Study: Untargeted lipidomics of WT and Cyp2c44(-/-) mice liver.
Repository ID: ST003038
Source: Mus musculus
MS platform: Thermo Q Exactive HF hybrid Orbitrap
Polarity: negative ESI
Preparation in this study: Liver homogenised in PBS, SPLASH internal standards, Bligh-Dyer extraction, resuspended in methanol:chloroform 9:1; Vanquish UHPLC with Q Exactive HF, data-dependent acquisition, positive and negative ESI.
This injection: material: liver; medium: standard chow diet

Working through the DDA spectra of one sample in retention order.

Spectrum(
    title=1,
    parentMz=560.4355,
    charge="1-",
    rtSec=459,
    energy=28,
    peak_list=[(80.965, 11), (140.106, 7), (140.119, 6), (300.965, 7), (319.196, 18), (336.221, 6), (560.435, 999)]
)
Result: C31H62NO5S-; most likely C31H63NO5S as [M-H]-. No structure assigned.
Structure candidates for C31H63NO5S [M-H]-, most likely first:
  3-hydroxy-2-(pentadecanoylamino)hexadecane-1-sulfonic acid, CCCCCCCCCCCCCCC(=O)NC(CS(=O)(=O)O)C(O)CCCCCCCCCCCCC (30%)
  CC(C)CCCCCCCCCCCC(=O)NC(CS(=O)(=O)O)C(O)CCCCCCCCCCC(C)C (in silico) (3%)
  not listed (67%)

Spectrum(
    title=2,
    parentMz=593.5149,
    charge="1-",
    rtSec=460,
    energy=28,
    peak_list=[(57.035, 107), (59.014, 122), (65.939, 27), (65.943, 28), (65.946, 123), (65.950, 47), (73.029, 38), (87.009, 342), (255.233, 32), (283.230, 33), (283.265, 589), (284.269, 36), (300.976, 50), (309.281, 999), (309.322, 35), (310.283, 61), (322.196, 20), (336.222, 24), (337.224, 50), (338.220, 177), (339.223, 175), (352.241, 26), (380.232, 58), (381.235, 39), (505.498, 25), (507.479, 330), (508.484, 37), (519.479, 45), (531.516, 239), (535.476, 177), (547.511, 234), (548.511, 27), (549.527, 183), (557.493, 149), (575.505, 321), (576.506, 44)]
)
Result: Ion formula probably C37H69O5-.

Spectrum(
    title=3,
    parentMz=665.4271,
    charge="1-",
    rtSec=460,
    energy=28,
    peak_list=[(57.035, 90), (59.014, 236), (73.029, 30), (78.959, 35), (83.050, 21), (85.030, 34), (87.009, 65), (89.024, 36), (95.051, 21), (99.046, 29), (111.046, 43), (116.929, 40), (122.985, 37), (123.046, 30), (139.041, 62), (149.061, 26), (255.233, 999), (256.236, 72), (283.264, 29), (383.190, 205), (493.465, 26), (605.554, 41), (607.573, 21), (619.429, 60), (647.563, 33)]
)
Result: Main product ions: 255.233 C16H31O2-, 59.014 C2H3O2-, 57.035 C3H5O-. C37H61O10-; most likely C36H60O8 as [M+HCOO]-. No structure assigned.
Structure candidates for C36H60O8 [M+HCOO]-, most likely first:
  CCCCCCCCCCCCCCCC12OC3C4C5OC5(CO)C(O)C5(O)C(=O)C(C)CC5C4(O1)C(C)CC3(C(C)C)O2 (18%)
  not listed (82%)

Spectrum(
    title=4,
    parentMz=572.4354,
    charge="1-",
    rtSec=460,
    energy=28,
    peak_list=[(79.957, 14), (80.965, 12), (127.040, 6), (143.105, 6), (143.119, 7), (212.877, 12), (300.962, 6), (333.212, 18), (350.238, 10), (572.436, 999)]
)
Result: C32H62NO5S-; most likely C32H63NO5S as [M-H]-. No structure assigned. Likely class: Fatty Acyls.
Structure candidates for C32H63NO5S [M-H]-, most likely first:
  CCCCCC=CCCCCCCCC(=O)NC(CS(=O)(=O)O)C(O)CCCCCCCCCCCCCC (52%)
  CC(C)CCCCCCCCCC=CC(O)C(CS(=O)(=O)O)NC(=O)CCCCCCCCCCCC(C)C (in silico) (3%)
  not listed (45%)

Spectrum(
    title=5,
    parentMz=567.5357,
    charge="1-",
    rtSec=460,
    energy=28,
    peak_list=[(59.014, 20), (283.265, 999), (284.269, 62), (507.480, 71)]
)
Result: Main product ions: 507.480 C33H63O3-, 283.265 C18H35O2-. Ion formula C36H71O4-; adduct and structure open.

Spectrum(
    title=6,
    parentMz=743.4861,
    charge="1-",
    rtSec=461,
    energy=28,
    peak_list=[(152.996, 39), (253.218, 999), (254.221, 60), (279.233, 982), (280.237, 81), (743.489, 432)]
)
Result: PG 16:1_18:2, C40H73O10P, [M-H]-; phosphatidylglycerol (or its isomer BMP) by its class-specific fragments. Chain lengths come from the fragments; sn-positions and double-bond positions are open.

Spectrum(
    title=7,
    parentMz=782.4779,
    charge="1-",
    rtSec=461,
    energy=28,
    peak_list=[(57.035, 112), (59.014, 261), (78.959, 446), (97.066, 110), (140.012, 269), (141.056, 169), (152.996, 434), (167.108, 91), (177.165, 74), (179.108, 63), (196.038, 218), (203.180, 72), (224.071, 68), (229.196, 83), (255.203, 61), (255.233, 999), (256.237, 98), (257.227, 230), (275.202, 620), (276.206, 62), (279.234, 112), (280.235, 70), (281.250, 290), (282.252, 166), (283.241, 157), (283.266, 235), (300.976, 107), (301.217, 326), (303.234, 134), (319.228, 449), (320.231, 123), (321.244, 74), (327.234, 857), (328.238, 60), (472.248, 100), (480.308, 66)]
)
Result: Fragment formulas: 327.234 C22H31O2-, 319.228 C20H31O3-, 275.202 C18H27O2-, 255.233 C16H31O2-. Level 3: PE 40:10 | C45H70NO8P | [M-H]-.

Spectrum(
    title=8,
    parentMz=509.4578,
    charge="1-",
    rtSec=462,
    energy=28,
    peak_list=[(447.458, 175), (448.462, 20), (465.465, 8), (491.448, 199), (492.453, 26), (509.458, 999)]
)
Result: C32H61O4-; most likely C32H62O4 as [M-H]-. No structure assigned. Likely class: Fatty Acyls.
Structure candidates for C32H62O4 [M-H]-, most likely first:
  dotriacontanedioic acid, O=C(O)CCCCCCCCCCCCCCCCCCCCCCCCCCCCCCC(=O)O (30%)
  15,16-dimethyltriacontanedioic acid, CC(CCCCCCCCCCCCCC(=O)O)C(C)CCCCCCCCCCCCCC(=O)O (4%)
  not listed (66%)

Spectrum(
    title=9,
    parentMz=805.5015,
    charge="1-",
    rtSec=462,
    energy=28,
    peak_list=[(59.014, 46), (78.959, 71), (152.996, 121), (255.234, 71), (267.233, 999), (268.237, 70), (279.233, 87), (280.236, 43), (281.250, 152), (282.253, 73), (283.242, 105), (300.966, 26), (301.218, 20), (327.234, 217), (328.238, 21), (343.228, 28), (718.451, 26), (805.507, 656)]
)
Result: Level 3: PG 17:1_22:6 | C45H75O10P | [M-H]-. Chain lengths come from the fragments; sn-positions and double-bond positions are open.

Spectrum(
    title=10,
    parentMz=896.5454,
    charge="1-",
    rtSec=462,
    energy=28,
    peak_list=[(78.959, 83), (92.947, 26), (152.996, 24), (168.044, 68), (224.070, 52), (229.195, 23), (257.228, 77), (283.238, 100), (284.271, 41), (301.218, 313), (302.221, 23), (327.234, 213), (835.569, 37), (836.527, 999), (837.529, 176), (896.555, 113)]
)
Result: [M+HCOO]- of PC 20:5_22:6, C50H78NO8P (rule-based lipid annotation). Double-bond positions are not determined.

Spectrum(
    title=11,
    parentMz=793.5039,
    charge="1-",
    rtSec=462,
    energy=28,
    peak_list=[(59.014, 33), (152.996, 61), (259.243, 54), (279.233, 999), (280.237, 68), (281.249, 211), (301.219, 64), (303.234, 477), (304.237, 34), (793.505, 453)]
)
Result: Fragments are those of a phosphatidylglycerol (or its isomer BMP). Mass fits PG 18:2_20:4, C44H75O10P, as [M-H]-. Chain lengths come from the fragments; sn-positions and double-bond positions are open.

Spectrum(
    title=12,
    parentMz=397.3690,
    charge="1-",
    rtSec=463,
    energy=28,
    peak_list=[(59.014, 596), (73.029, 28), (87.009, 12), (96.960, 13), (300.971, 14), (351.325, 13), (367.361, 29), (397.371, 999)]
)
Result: Fragment formulas: 73.029 C3H5O2-, 59.014 C2H3O2-. Ion formula C25H49O3-; adduct and structure open. Likely class: Fatty Acyls.
